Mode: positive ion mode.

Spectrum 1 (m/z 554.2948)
86.0997 39
120.0847 301
165.1027 201 C9H13N2O+
166.0891 71
202.0831 40
230.0776 41 C8H12N3O5+
248.1390 52 C13H18N3O2+
259.1071 189
276.1336 999 C14H18N3O3+
277.1364 146
278.1356 32
279.1705 151 C15H23N2O3+
389.2190 199 C20H29N4O4+
390.2145 67 C19H28N5O4+
554.2976 62 C29H40N5O6+ (precursor)
What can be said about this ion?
C29H40N5O6+; most likely C29H39N5O6 as [M+H]+. No structure assigned. Likely class: Polypeptides. Estimated probability 0.98. RT 258 s.
Chance of each structure for C29H39N5O6 [M+H]+: CC(C)CC(NC(=O)C(CCC(N)=O)NC(=O)C(N)Cc1ccccc1)C(=O)NC(Cc1ccccc1)C(=O)O (in silico): 15%; CCC(C)C(NC(=O)C(CCC(N)=O)NC(=O)C(N)Cc1ccccc1)C(=O)NC(Cc1ccccc1)C(=O)O (in silico): 6%; not listed: 79%

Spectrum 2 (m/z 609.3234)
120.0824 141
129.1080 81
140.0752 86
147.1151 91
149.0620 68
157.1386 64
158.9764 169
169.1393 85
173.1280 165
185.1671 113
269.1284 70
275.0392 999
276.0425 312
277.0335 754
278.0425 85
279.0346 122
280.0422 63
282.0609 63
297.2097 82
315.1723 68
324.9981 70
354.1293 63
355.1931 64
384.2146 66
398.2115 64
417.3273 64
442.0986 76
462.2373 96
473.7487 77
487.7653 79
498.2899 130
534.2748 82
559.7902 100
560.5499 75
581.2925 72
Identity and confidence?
No annotation. RT 303 s.

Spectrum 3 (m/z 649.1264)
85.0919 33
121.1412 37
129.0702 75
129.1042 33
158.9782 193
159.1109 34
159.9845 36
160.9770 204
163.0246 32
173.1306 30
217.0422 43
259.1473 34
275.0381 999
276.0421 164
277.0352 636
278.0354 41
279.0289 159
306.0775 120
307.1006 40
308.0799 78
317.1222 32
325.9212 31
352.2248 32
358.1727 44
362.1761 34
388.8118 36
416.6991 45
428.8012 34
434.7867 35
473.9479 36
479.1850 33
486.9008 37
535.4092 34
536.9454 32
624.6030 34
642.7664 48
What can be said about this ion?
Unassigned. RT 309 s.

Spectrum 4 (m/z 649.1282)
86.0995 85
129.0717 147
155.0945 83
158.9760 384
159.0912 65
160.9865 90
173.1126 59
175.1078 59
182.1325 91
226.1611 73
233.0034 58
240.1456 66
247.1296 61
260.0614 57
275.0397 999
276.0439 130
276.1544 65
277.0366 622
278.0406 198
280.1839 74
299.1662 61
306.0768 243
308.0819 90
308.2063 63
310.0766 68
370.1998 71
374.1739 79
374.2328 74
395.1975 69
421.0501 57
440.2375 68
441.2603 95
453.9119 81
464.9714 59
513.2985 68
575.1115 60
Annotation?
No confident match or formula. RT 311 s.

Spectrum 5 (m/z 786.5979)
123.1250 116
125.0034 73
135.1162 66 C10H15+
136.0794 125
137.0753 62
165.1635 70 C12H21+
171.0697 63
184.0732 792 C5H15NO4P+
185.0730 113
202.1193 68
209.0803 78 C11H13O4+
211.1096 70 C8H20O4P+
212.1107 74
214.1683 75
248.2609 86
251.1254 61
265.2565 151
338.2755 70
339.2906 113 C21H39O3+
352.2818 85
392.2467 73 C22H34NO5+
493.8710 63
526.2759 55
603.5264 259
604.5319 225 C38H70NO4+
605.5455 999
605.6010 87
606.5438 106 C38H72NO4+
621.0019 62
657.3114 65
722.8857 61
725.8904 72
728.9973 59
747.4527 57
766.3663 59
786.5975 64 C44H85NO8P+ (precursor)
Best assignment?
PC 36:2, C44H84NO8P, [M+H]+; phosphatidylcholine by its class-specific fragments. Only the total of carbons and double bonds is known. RT 350 s.

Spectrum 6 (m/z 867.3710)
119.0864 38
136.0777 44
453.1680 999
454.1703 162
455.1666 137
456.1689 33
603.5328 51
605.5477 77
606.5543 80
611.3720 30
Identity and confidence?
No annotation. RT 361 s.

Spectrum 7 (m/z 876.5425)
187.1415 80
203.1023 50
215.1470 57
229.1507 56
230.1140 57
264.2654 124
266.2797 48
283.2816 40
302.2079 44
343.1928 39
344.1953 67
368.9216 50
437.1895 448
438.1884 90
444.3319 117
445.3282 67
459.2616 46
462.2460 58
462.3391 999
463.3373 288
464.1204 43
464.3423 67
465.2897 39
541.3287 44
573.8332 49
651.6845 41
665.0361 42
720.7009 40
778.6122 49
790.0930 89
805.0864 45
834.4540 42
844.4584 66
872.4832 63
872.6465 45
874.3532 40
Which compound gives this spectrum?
No annotation. RT 362 s.

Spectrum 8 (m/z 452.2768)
81.0731 135
93.0696 81 C7H9+
94.0760 94
97.1078 91
109.0697 70
109.1027 124
111.0817 71 C7H11O+
111.1200 183
120.0832 81
121.0593 92
121.1016 293 C9H13+
123.0844 83
123.1177 66 C9H15+
124.1205 92
135.0071 90
135.1175 183 C10H15+
137.1388 95
139.1152 90
140.1173 95
141.0190 84 C6H5O4+
167.1420 102
169.9185 95
177.1751 69
219.2043 68
220.2141 96
225.0847 69
237.2299 79
238.9763 70
252.9158 80
253.1801 75 C15H25O3+
280.2650 179 C18H34NO+
297.0008 126
311.2571 999 C19H35O3+
312.2636 470
316.9969 80
396.2428 69
Annotation?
lysophosphatidylethanolamine; LPE 16:1; C21H42NO7P; [M+H]+. The chain is known only by its carbons and double bonds. RT 369 s.

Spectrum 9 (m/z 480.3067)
79.0589 98
81.0774 68
91.0606 76
95.0883 102
106.0754 69
107.0920 140
125.0970 71 C8H13O+
131.0847 97 C10H11+
149.1360 75
163.1462 55
165.1524 93
178.0946 56
181.1586 74 C12H21O+
184.0799 76
193.0838 74
195.1796 81
196.0632 92
210.0928 87 C14H12NO+
232.9703 64
233.1221 81
247.2382 90
272.9719 66
285.2288 84
296.8582 56
298.9843 80
310.3116 115 C20H40NO+
316.2289 57 C20H30NO2+
337.2718 91
338.2787 117
339.2906 999 C21H39O3+
340.2960 199
341.3064 104 C21H41O3+
376.2174 81
395.9845 76
438.0473 70
463.0556 60
Which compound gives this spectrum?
Lipid: LPE 18:1 (C23H46NO7P, [M+H]+). RT 370 s.

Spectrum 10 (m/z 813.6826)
120.9702 52
173.1275 32
184.0738 999 C5H15NO4P+
185.0804 57
186.0759 50
204.0889 44
207.9980 254
264.2692 37
339.2997 34
340.2963 91
341.2998 81
366.1417 41
382.9052 40
546.2804 40
625.5363 41 C38H74O4P+
627.5272 67 C36H72N2O4P+
628.5406 80
629.5481 147
630.5710 31
630.6050 38
631.5771 37
656.8831 31
683.8734 31
725.4921 34
727.5082 32
746.0400 30
752.1160 31
754.9919 31
787.3645 33
813.6783 44 C47H94N2O6P+ (precursor)
What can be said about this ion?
Level 3: SM 42:2;O2 | C47H93N2O6P | [M+H]+. RT 381 s.

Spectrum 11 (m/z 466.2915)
93.0715 97
95.0659 30
95.0861 54 C7H11+
97.1059 42
98.9873 32
107.0872 51
109.1059 58
111.0835 59
122.1151 37
124.0139 33
127.0355 40
129.0483 30
135.1180 115 C10H15+
149.1375 76
163.1461 37
167.1188 31
185.0968 52 C13H13O+
195.1033 31
224.9843 35
294.2774 46
303.2762 60
325.2730 999 C20H37O3+
326.2791 163
327.2796 48
365.2515 48
424.3344 50
What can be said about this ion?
[M+H]+ of LPE 17:1, C22H44NO7P (rule-based lipid annotation). Double-bond position and branching are not determined. RT 389 s.

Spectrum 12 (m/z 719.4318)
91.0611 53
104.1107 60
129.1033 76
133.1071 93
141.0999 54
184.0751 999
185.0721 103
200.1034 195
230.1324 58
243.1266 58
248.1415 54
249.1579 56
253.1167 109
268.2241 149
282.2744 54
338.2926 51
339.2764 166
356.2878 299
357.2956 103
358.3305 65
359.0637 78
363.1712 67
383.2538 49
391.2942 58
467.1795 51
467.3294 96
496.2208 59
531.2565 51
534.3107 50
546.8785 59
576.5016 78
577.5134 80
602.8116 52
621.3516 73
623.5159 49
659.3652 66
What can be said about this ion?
Unassigned. RT 389 s.

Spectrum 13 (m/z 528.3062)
88.0689 46
93.0697 67 C7H9+
95.0866 70 C7H11+
98.0616 43
98.9868 36
109.0719 62
109.1043 55
119.0897 127
121.1013 83 C9H13+
133.1058 56
135.1169 77 C10H15+
139.0960 41
145.1033 58
147.1183 65 C11H15+
149.1040 33
155.0840 42 C5H16O3P+
157.1039 96
159.1146 84
162.1385 33
175.1484 50 C13H19+
213.1665 33
237.1541 34
247.0542 36
291.1983 32
337.2715 42
354.2072 33
356.3033 35
358.2469 31
387.2901 999 C25H39O3+
387.3706 35
388.2926 191
389.2946 50
390.3048 47
414.2438 50 C21H37NO5P+
424.3252 34
507.0269 33
Annotation?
Lipid: LPE 22:5 (C27H46NO7P, [M+H]+). RT 393 s.

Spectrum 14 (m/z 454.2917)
95.0878 58
257.2472 70 C16H33O2+
258.2507 52
275.2549 31
282.2809 144 C18H36NO+
313.2739 999 C19H37O3+
314.2758 167
315.2801 36
Identity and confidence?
Fragments are those of a lysophosphatidylethanolamine. Mass fits LPE 16:0, C21H44NO7P, as [M+H]+. RT 395 s.

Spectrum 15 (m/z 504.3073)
81.0754 60
91.0576 98
95.0889 114
99.0783 49
104.1091 203
105.0735 76
106.0792 43
107.1076 33
109.1039 207
111.0800 38
121.1037 95
125.0067 76
131.0847 112 C10H11+
133.1028 76
135.1239 45
137.0930 38
145.0999 40
146.9816 32
147.1199 39
148.1239 34
149.1339 95 C11H17+
151.1154 35
173.1340 50 C13H17+
177.1259 34
184.0744 344 C5H15NO4P+
187.1472 72 C14H19+
193.1563 50
213.1150 40
258.2207 32
263.2276 32
282.2789 61 C18H36NO+
289.2520 66 C20H33O+
332.2870 81
339.2850 47
363.2887 999 C23H39O3+
364.2926 217
Annotation?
Ion formula C25H47NO7P+; adduct and structure open. Likely class: Glycerophospholipids. Estimated probability 0.98. RT 397 s.

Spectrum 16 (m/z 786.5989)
184.0743 999 C5H15NO4P+
185.0807 81 C9H13O4+
265.2492 34
337.2751 38
339.2925 88
341.3089 32
603.5331 130 C39H71O4+
604.5458 71
605.5474 587
606.5473 41 C38H72NO4+
786.6014 135 C44H85NO8P+ (precursor)
What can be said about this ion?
PC 36:2, C44H84NO8P, [M+H]+; phosphatidylcholine by its class-specific fragments. RT 401 s.

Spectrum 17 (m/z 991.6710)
104.1097 49
184.0730 51 C5H15NO4P+
478.3267 32
496.3378 999
497.3398 278
498.3463 52
518.3204 36
991.6697 341 C48H101N2O14P2+ (precursor)
Best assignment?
Ion formula C48H101N2O14P2+; adduct and structure open. Estimated probability 0.98. RT 403 s.

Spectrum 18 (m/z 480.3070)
95.0887 63
97.1042 43
109.1046 48
121.1035 81
135.1183 82 C10H15+
149.1344 37
247.2430 45 C18H31+
265.2536 51 C18H33O+
308.2942 107 C20H38NO+
339.2880 999 C21H39O3+
340.2914 203
Identity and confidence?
Lipid: LPE 18:1 (C23H46NO7P, [M+H]+). RT 406 s.

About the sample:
Organism: Homo sapiens
Acquired on: maXis
Sample metadata: extract: ethyl acetate and methanol; material: sputum; clinical group: cystic fibrosis; method: Bruker maXis Impact II, C18 reversed-phase LC-MS/MS
Title: Longitudinal CF Sputum Samples
Tags: Cystic Fibrosis
Accession: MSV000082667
